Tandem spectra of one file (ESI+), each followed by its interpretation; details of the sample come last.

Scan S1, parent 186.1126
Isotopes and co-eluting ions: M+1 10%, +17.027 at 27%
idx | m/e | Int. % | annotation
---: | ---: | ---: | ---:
1 | 41.038 | 9 | C3H5+
2 | 43.018 | 9 | C2H3O+
3 | 44.049 | 5 | C2H6N+
4 | 55.934 | 9 | 
5 | 56.049 | 20 | C3H6N+
6 | 57.033 | 8 | C3H5O+
7 | 59.940 | 9 | 
8 | 65.038 | 7 | C5H5+
9 | 67.054 | 100 | C5H7+
10 | 70.065 | 9 | C4H8N+
11 | 71.049 | 15 | C4H7O+
12 | 74.060 | 34 | C3H8NO+
13 | 84.044 | 8 | C4H6NO+
14 | 84.959 | 5 | 
15 | 86.060 | 8 | C4H8NO+
16 | 95.049 | 52 | C6H7O+ (C3H9NO2 lost)
17 | 100.967 | 5 | 
18 | 113.059 | 10 | C6H9O2+ (C3H7NO lost)
19 | 122.096 | 5 | C8H12N+ (CH2O2 + H2O lost)
20 | 126.091 | 75 | C7H12NO+ (C2H4O2 lost)
21 | 168.102 | 22 | C9H14NO2+ (H2O lost)
22 | 186.112 | 82 | precursor
Result: Ion formula C9H16NO3+; adduct and structure open. RT = 1.4 min CE 35.

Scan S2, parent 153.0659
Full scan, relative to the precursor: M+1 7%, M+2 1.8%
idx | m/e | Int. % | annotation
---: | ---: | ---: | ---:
1 | 41.038 | 5 | C3H5+
2 | 42.034 | 7 | C2H4N+
3 | 43.018 | 9 | C2H3O+
4 | 53.038 | 9 | C4H5+
5 | 55.054 | 4 | C4H7+ (C3H2N2O2 lost)
6 | 59.067 | 4 | 
7 | 65.038 | 7 | C5H5+ (C2H4N2O2 lost)
8 | 67.041 | 9 | 
9 | 70.029 | 7 | C3H4NO+ (C4H5NO lost)
10 | 78.034 | 5 | C5H4N+ (C2H5NO2 lost)
11 | 80.049 | 16 | C5H6N+ (C2H3NO2 lost)
12 | 82.065 | 6 | C5H8N+ (C2HNO2 lost)
13 | 84.044 | 6 | C4H6NO+ (C3H3NO lost)
14 | 92.049 | 10 | C6H6N+ (CH3NO2 lost)
15 | 96.044 | 18 | C5H6NO+ (C2H3NO lost)
16 | 97.007 | 7 | 
17 | 97.065 | 7 | C6H9O+ (CN2O lost)
18 | 108.044 | 6 | C6H6NO+ (CH3NO lost)
19 | 110.060 | 42 | C6H8NO+ (HNCO lost)
20 | 122.023 | 6 | C6H4NO2+ (CH5N lost)
21 | 126.055 | 46 | C6H8NO2+ (HCN lost)
22 | 153.066 | 100 | precursor
Result: N1-Methyl-2-pyridone-5-carboxamide, Cn1cc(C(N)=O)ccc1=O or a close isomer (C7H8N2O2, [M+H]+). Class: Pyridines and derivatives. RT = 2.5 min CE 35.
Structure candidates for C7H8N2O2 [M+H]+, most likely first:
N1-Methyl-2-pyridone-5-carboxamide, Cn1cc(C(N)=O)ccc1=O 0.46
other 0.54

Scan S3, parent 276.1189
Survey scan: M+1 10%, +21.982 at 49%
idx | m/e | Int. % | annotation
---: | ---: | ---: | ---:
1 | 56.049 | 2 | 
2 | 84.044 | 100 | C4H6NO+
3 | 101.071 | 8 | C4H9N2O+
4 | 102.055 | 5 | C4H8NO2+
5 | 130.049 | 86 | C5H8NO3+
6 | 147.076 | 37 | C5H11N2O3+
7 | 160.034 | 5 | C4H6N3O4+
8 | 168.065 | 3 | 
Result: Ion formula C10H18N3O6+; adduct and structure open. Class: Carboxylic acids and derivatives. RT = 1.1 min CE 35.

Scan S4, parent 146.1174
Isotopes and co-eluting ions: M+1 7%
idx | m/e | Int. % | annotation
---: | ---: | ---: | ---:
1 | 43.018 | 48 | C2H3O+
2 | 44.049 | 3 | 
3 | 45.033 | 38 | C2H5O+
4 | 58.065 | 3 | 
5 | 60.081 | 66 | C3H10N+ (C4H6O2 lost)
6 | 87.044 | 100 | C4H7O2+ (C3H9N lost)
7 | 146.117 | 32 | precursor
Result: Ion C7H16NO2+, likely [M]+ of C7H16NO2; structure open. RT = 1.1 min CE 35.
Structure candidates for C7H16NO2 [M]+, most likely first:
Deoxycarnitine, C[N+](C)(C)CCCC(=O)O 0.31
Acetylcholine, CC(=O)OCC[N+](C)(C)C 0.10
other 0.59

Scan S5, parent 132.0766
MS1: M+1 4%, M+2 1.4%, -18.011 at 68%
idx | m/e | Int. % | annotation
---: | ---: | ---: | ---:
1 | 43.029 | 18 | 
2 | 44.049 | 100 | C2H6N+ (C2H4N2O2 lost)
3 | 87.055 | 2 | C3H7N2O+ (CH3NO lost)
4 | 90.055 | 48 | C3H8NO2+ (CH2N2 lost)
5 | 132.076 | 15 | precursor
Result: C4H9N3O2, seen as [M+H]+. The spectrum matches Creatine, CN(CC(=O)O)C(=N)N (MSI level 2). Regioisomers cannot be ruled out by MS2. Belongs to Carboxylic acids and derivatives. RT = 1.1 min CE 35.

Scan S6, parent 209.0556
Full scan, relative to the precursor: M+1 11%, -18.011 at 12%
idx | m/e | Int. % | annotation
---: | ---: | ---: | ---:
1 | 43.018 | 10 | C2H3O+
2 | 54.034 | 35 | C3H4N+
3 | 55.018 | 33 | C3H3O+
4 | 65.038 | 20 | C5H5+
5 | 67.054 | 6 | C5H7+
6 | 68.049 | 13 | C4H6N+
7 | 80.049 | 9 | C5H6N+
8 | 82.028 | 42 | C4H4NO+
9 | 82.065 | 14 | 
10 | 92.049 | 33 | C6H6N+
11 | 96.044 | 22 | C5H6NO+
12 | 100.039 | 100 | C4H6NO2+
13 | 110.060 | 11 | C6H8NO+ (C3HNO3 lost)
14 | 114.055 | 6 | 
15 | 120.044 | 21 | C7H6NO+ (C2H3NO3 lost)
16 | 125.034 | 75 | C5H5N2O2+ (C4H4O2 lost)
17 | 139.050 | 6 | C6H7N2O2+ (C3H2O2 lost)
18 | 148.039 | 10 | C8H6NO2+ (CH3NO2 lost)
19 | 163.050 | 18 | C8H7N2O2+ (CH2O2 lost)
20 | 167.045 | 11 | C7H7N2O3+ (C2H2O lost)
21 | 191.045 | 14 | C9H7N2O3+ (H2O lost)
22 | 209.055 | 6 | precursor
Result: Ion formula C9H9N2O4+; adduct and structure open. RT = 1.4 min CE 35.

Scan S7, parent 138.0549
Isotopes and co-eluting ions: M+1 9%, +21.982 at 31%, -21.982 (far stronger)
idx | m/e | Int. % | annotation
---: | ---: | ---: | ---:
1 | 41.038 | 3 | C3H5+ (C4H3NO2 lost)
2 | 42.034 | 4 | C2H4N+ (C5H4O2 lost)
3 | 51.023 | 3 | C4H3+ (C3H5NO2 lost)
4 | 53.038 | 8 | C4H5+ (C3H3NO2 lost)
5 | 65.038 | 17 | C5H5+ (C2H3NO2 lost)
6 | 67.054 | 7 | C5H7+ (C2HNO2 lost)
7 | 78.034 | 6 | C5H4N+ (C2H4O2 lost)
8 | 78.949 | 5 | 
9 | 79.041 | 4 | 
10 | 80.049 | 2 | 
11 | 80.948 | 6 | 
12 | 81.070 | 2 | 
13 | 92.049 | 19 | C6H6N+ (CH2O2 lost)
14 | 93.057 | 11 | C6H7N+•
15 | 94.065 | 63 | C6H8N+ (CO2 lost)
16 | 95.049 | 2 | 
17 | 96.044 | 17 | C5H6NO+ (C2H2O lost)
18 | 96.960 | 2 | 
19 | 110.060 | 45 | C6H8NO+ (CO lost)
20 | 114.970 | 6 | 
21 | 138.054 | 100 | precursor
Result: Ion formula C7H8NO2+; adduct and structure open. Class: Pyridines and derivatives. RT = 1.1 min CE 35.

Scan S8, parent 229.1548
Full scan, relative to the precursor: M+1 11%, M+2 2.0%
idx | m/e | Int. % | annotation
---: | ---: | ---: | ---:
1 | 58.065 | 15 | C3H8N+
2 | 59.073 | 3 | 
3 | 60.081 | 15 | C3H10N+
4 | 68.049 | 3 | 
5 | 70.065 | 100 | C4H8N+
6 | 96.080 | 5 | C6H10N+
7 | 98.060 | 2 | 
8 | 114.055 | 8 | C5H8NO2+
9 | 114.091 | 3 | 
10 | 124.075 | 4 | 
11 | 142.086 | 38 | C7H12NO2+ (C4H9NO lost)
12 | 229.154 | 35 | precursor
Result: Ion formula C11H21N2O3+; adduct and structure open. Class: Carboxylic acids and derivatives. RT = 1.6 min CE 35.
Structure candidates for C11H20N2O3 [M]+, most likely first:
Tmap, CC(C(=O)N1CCCC1C(=O)[O-])[N+](C)(C)C 0.30
other 0.70

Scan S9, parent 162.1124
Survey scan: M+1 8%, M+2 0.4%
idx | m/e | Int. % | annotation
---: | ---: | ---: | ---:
1 | 43.018 | 69 | C2H3O+
2 | 44.049 | 6 | C2H6N+
3 | 57.033 | 17 | C3H5O+
4 | 58.065 | 9 | C3H8N+
5 | 59.073 | 6 | 
6 | 60.081 | 100 | C3H10N+
7 | 85.028 | 62 | C4H5O2+ (C3H11NO lost)
8 | 102.091 | 42 | C5H12NO+ (C2H4O2 lost)
9 | 103.039 | 81 | C4H7O3+ (C3H9N lost)
10 | 162.112 | 80 | precursor
Result: Ion formula C7H16NO3+; adduct and structure open. Class: Organonitrogen compounds. RT = 1.1 min CE 35.

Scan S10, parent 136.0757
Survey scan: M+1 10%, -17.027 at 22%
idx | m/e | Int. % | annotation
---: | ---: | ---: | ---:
1 | 65.038 | 9 | C5H5+ (C3H5NO lost)
2 | 91.054 | 100 | C7H7+ (CH3NO lost)
3 | 107.049 | 9 | C7H7O+ (CH3N lost)
4 | 119.049 | 12 | C8H7O+ (NH3 lost)
5 | 136.075 | 11 | precursor
Result: Ion formula C8H10NO+; adduct and structure open. Class: Phenols. Possibly formed in the source. RT = 1.6 min CE 35.

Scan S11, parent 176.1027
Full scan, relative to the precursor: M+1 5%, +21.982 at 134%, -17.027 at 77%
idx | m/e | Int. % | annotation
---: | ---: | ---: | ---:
1 | 43.018 | 2 | 
2 | 60.055 | 2 | 
3 | 70.065 | 100 | C4H8N+
4 | 74.023 | 3 | 
5 | 88.039 | 7 | 
6 | 113.071 | 16 | C5H9N2O+ (CH5NO2 lost)
7 | 114.055 | 3 | C5H8NO2+ (CH6N2O lost)
8 | 115.086 | 3 | 
9 | 116.070 | 2 | C5H10NO2+ from *CCCC(N)C(=O)O
10 | 118.086 | 12 | 
11 | 159.076 | 9 | C6H11N2O3+ (NH3 lost)
Result: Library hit: Citrulline; C6H13N3O3; [M+H]+; NC(=O)NCCCC(N)C(=O)O. RT = 1.1 min CE 35.

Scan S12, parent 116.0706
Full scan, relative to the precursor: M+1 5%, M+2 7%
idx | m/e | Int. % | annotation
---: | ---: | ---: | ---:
1 | 41.038 | 3 | 
2 | 42.034 | 6 | C2H4N+ (C3H6O2 lost)
3 | 43.054 | 4 | C3H7+ (C2H3NO2 lost)
4 | 44.013 | 3 | 
5 | 55.018 | 42 | C3H3O+ (C2H7NO lost)
6 | 55.054 | 14 | C4H7+ (CH3NO2 lost)
7 | 56.049 | 4 | C3H6N+ (C2H4O2 lost)
8 | 56.965 | 31 | 
9 | 57.033 | 9 | C3H5O+ (C2H5NO lost)
10 | 58.065 | 2 | 
11 | 60.044 | 3 | 
12 | 62.989 | 3 | 
13 | 70.065 | 100 | C4H8N+ (CH2O2 lost)
14 | 71.049 | 7 | C4H7O+ (CH3NO lost)
15 | 74.937 | 5 | 
16 | 75.026 | 12 | 
17 | 79.949 | 5 | 
18 | 93.036 | 9 | 
19 | 97.959 | 2 | 
20 | 98.060 | 17 | C5H8NO+ (H2O lost)
21 | 116.070 | 33 | precursor
Result: Ion formula C5H10NO2+; adduct and structure open. RT = 1.7 min CE 35.

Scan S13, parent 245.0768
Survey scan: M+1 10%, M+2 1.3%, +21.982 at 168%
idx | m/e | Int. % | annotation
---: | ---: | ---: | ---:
1 | 54.034 | 12 | C3H4N+
2 | 55.018 | 10 | C3H3O+
3 | 68.049 | 14 | C4H6N+
4 | 80.049 | 12 | C5H6N+
5 | 82.028 | 27 | C4H4NO+
6 | 84.044 | 17 | C4H6NO+
7 | 92.049 | 21 | C6H6N+
8 | 96.044 | 17 | C5H6NO+
9 | 100.039 | 51 | 
10 | 108.044 | 9 | C6H6NO+
11 | 110.060 | 8 | C6H8NO+
12 | 112.039 | 9 | C5H6NO2+
13 | 120.044 | 20 | C7H6NO+
14 | 125.034 | 100 | C5H5N2O2+
15 | 139.050 | 10 | C6H7N2O2+
16 | 148.039 | 13 | C8H6NO2+ (CH7NO4 lost)
17 | 155.045 | 36 | C6H7N2O3+ (C3H6O3 lost)
18 | 163.050 | 21 | C8H7N2O2+ (CH6O4 lost)
19 | 167.045 | 16 | C7H7N2O3+ (C2H6O3 lost)
20 | 179.045 | 11 | C8H7N2O3+ (CH6O3 lost)
21 | 191.045 | 21 | C9H7N2O3+ (3 H2O lost)
22 | 209.055 | 17 | 
Result: C9H12N2O6, [M+H]+: Pseudouridine or an isomer (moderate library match). OCC1OC(c2cnc(O)nc2O)C(O)C1O. Compound class: Nucleosides, nucleotides, and analogues > Nucleoside and nucleotide analogues. RT = 1.4 min CE 35.

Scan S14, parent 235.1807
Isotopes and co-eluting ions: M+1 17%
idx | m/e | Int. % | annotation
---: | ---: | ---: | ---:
1 | 58.065 | 4 | C3H8N+
2 | 86.096 | 100 | C5H12N+
Result: Ion C14H23N2O+, likely [M+H]+ of C14H22N2O; structure open. RT = 1.8 min CE 35.

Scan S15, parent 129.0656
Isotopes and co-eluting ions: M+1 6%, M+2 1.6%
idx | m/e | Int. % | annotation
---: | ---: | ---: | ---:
1 | 56.049 | 15 | C3H6N+ (C2H3NO2 lost)
2 | 83.060 | 100 | C4H7N2+ (CH2O2 lost)
3 | 129.065 | 7 | precursor
Result: Ion formula C5H9N2O2+; adduct and structure open. Class: Carboxylic acids and derivatives. RT = 1.1 min CE 35.

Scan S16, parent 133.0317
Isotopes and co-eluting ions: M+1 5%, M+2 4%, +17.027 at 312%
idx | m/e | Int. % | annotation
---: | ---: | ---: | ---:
1 | 41.038 | 5 | C3H5+ (C2H4O2S lost)
2 | 44.979 | 47 | CHS+ (C4H8O2 lost)
3 | 46.995 | 8 | CH3S+ (C4H6O2 lost)
4 | 49.010 | 4 | 
5 | 53.038 | 12 | C4H5+ (CH4O2S lost)
6 | 57.033 | 7 | C3H5O+ (C2H4OS lost)
7 | 58.995 | 19 | C2H3S+ (C3H6O2 lost)
8 | 61.010 | 100 | C2H5S+ (C3H4O2 lost)
9 | 70.995 | 2 | 
10 | 72.002 | 11 | 
11 | 74.990 | 4 | 
12 | 75.026 | 5 | C3H7S+ (C2H2O2 lost)
13 | 77.005 | 6 | C2H5OS+ (C3H4O lost)
14 | 85.010 | 11 | C4H5S+ (CH4O2 lost)
15 | 85.028 | 9 | C4H5O2+ (CH4S lost)
16 | 87.026 | 87 | C4H7S+ (CH2O2 lost)
17 | 91.021 | 2 | 
18 | 105.000 | 3 | 
19 | 105.036 | 3 | 
20 | 133.031 | 18 | precursor
Result: Ion C5H9O2S+, likely [M+H]+ of C5H8O2S; structure open. RT = 1.5 min CE 35.
Structure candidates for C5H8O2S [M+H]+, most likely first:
3-methylsulfanyloxolan-2-one, CSC1CCOC1=O 0.12
other 0.88

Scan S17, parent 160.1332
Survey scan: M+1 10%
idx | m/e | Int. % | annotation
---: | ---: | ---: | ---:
1 | 43.018 | 8 | C2H3O+
2 | 44.049 | 4 | 
3 | 55.054 | 100 | C4H7+
4 | 55.934 | 2 | 
5 | 56.942 | 18 | 
6 | 58.065 | 4 | C3H8N+
7 | 59.049 | 17 | C3H7O+
8 | 60.081 | 67 | C3H10N+
9 | 72.937 | 11 | 
10 | 83.049 | 7 | C5H7O+ (C3H11NO lost)
11 | 88.021 | 2 | 
12 | 90.947 | 3 | 
13 | 101.060 | 40 | C5H9O2+ (C3H9N lost)
14 | 113.963 | 12 | 
15 | 160.133 | 31 | precursor
Result: Ion formula C8H18NO2+; adduct and structure open. RT = 1.3 min CE 35.

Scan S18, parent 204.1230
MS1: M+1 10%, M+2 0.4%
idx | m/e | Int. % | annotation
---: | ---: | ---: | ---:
1 | 43.018 | 2 | 
2 | 60.081 | 12 | C3H10N+
3 | 85.028 | 100 | C4H5O2+
4 | 204.122 | 4 | precursor
Result: Ion formula C9H18NO4+; adduct and structure open. Class: Carboxylic acids and derivatives. RT = 1.5 min CE 35.

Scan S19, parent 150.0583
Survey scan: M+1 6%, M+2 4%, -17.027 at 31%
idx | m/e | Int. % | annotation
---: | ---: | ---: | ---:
1 | 44.979 | 2 | CHS+
2 | 56.049 | 100 | C3H6N+ (C2H6O2S lost)
3 | 61.010 | 78 | C2H5S+ (C3H7NO2 lost)
4 | 74.023 | 6 | C2H4NO2+ (C3H8S lost)
5 | 74.060 | 4 | 
6 | 87.026 | 6 | C4H7S+ (CH5NO2 lost)
7 | 102.055 | 8 | C4H8NO2+ (CH4S lost)
8 | 104.052 | 19 | C4H10NS+ (CH2O2 lost)
9 | 133.031 | 10 | C5H9O2S+ (NH3 lost)
Result: Neutral formula C5H11NO2S ([M+H]+); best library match Methionine, SMILES CSCCC(N)C(=O)O. RT = 1.5 min CE 35.

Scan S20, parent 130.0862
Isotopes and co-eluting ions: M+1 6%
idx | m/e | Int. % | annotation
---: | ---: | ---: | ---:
1 | 42.034 | 2 | 
2 | 57.070 | 2 | 
3 | 67.054 | 3 | 
4 | 84.080 | 100 | C5H10N+ (CH2O2 lost)
5 | 130.086 | 5 | precursor
Result: Ion formula C6H12NO2+; adduct and structure open. Possibly formed in the source. RT = 1.5 min CE 35.

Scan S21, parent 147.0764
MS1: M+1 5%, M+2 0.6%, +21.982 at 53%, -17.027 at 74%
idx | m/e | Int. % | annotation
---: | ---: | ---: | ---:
1 | 41.038 | 5 | 
2 | 56.049 | 12 | C3H6N+ (C2H5NO3 lost)
3 | 84.044 | 100 | C4H6NO+ (CH5NO2 lost)
4 | 130.049 | 14 | C5H8NO3+ (NH3 lost)
Result: [M+H]+, C5H10N2O3, N=C(O)CCC(N)C(=O)O, Glutamine [level 2] No standard was run, so an isomer is possible. Class: Organic acids and derivatives / Carboxylic acids and derivatives. RT = 1.0 min CE 35.

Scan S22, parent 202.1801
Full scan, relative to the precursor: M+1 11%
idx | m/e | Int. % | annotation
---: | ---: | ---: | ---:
1 | 41.038 | 3 | C3H5+
2 | 44.049 | 21 | C2H6N+
3 | 45.033 | 2 | C2H5O+
4 | 57.070 | 11 | C4H9+
5 | 58.065 | 4 | C3H8N+
6 | 62.060 | 47 | C2H8NO+
7 | 67.054 | 2 | C5H7+
8 | 81.070 | 6 | C6H9+
9 | 83.085 | 2 | C6H11+
10 | 84.080 | 14 | C5H10N+ tetrahydropyridinium (piperidine type)
11 | 85.065 | 18 | C5H9O+
12 | 102.091 | 100 | C5H12NO+
13 | 123.117 | 4 | C9H15+ (C2H9NO2 lost)
14 | 202.180 | 17 | precursor
Result: C11H23NO2, seen as [M+H]+. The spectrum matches 4-Hydroxy-1-(2-hydroxyethyl)-2,2,6,6-tetramethylpiperidine, CC1(C)CC(O)CC(C)(C)N1CCO (MSI level 2). RT = 1.5 min CE 35.

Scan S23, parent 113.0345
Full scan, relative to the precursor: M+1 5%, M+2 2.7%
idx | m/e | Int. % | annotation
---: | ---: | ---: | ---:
1 | 40.018 | 4 | C2H2N+ (C2H3NO2 lost)
2 | 41.038 | 3 | 
3 | 42.034 | 12 | C2H4N+ (C2HNO2 lost)
4 | 43.018 | 25 | C2H3O+ (C2H2N2O lost)
5 | 44.013 | 3 | 
6 | 53.002 | 4 | C3HO+ (CH4N2O lost)
7 | 67.054 | 6 | 
8 | 68.013 | 7 | C3H2NO+ (CH3NO lost)
9 | 70.003 | 2 | 
10 | 70.028 | 100 | C3H4NO+ (HNCO lost)
11 | 70.065 | 4 | 
12 | 95.024 | 6 | C4H3N2O+ (H2O lost)
13 | 96.008 | 51 | C4H2NO2+ (NH3 lost)
14 | 113.034 | 73 | precursor
Result: Neutral formula C4H4N2O2 ([M+H]+); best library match Uracil, SMILES O=c1cc[nH]c(=O)[nH]1. Isomers are not excluded. RT = 1.7 min CE 35.

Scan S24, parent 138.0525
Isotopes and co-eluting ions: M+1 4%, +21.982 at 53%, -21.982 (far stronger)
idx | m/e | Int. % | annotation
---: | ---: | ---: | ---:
1 | 41.038 | 5 | C3H5+ (C4H3NO2 lost)
2 | 42.034 | 4 | C2H4N+ (C5H4O2 lost)
3 | 43.018 | 3 | C2H3O+ (C5H5NO lost)
4 | 53.038 | 9 | C4H5+ (C3H3NO2 lost)
5 | 65.038 | 17 | C5H5+ (C2H3NO2 lost)
6 | 67.054 | 10 | C5H7+ (C2HNO2 lost)
7 | 78.034 | 4 | C5H4N+ (C2H4O2 lost)
8 | 78.949 | 10 | 
9 | 79.041 | 3 | 
10 | 80.947 | 13 | 
11 | 81.069 | 5 | 
12 | 82.073 | 3 | 
13 | 92.049 | 11 | C6H6N+ (CH2O2 lost)
14 | 92.131 | 3 | 
15 | 93.057 | 10 | C6H7N+•
16 | 93.060 | 3 | 
17 | 94.065 | 63 | C6H8N+ (CO2 lost)
18 | 96.044 | 19 | C5H6NO+ (C2H2O lost)
19 | 96.960 | 3 | 
20 | 110.060 | 50 | C6H8NO+ (CO lost)
21 | 114.970 | 17 | 
22 | 138.054 | 100 | precursor
Result: Ion formula C7H8NO2+; adduct and structure open. RT = 1.2 min CE 35.

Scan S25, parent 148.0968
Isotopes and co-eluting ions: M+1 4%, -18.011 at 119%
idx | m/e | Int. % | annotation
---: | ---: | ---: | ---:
1 | 74.023 | 100 | C2H4NO2+ (C4H10O lost)
2 | 78.997 | 4 | 
3 | 97.007 | 4 | 
Result: Ion formula C6H14NO3+; adduct and structure open. Class: Carboxylic acids and derivatives. RT = 1.4 min CE 35.

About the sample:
Organism or sample type: Homo sapiens
Instrument: Thermo Orbitrap Fusion Lumos Tribrid
Sample: treatment: CD19 CAR T cell therapy; time: day 28 after CAR T infusion; material: bone marrow serum; clinical group: leukemia, short-term responder to CD19 CAR T therapy; method: reversed-phase positive; outcome: Short term responders
Study: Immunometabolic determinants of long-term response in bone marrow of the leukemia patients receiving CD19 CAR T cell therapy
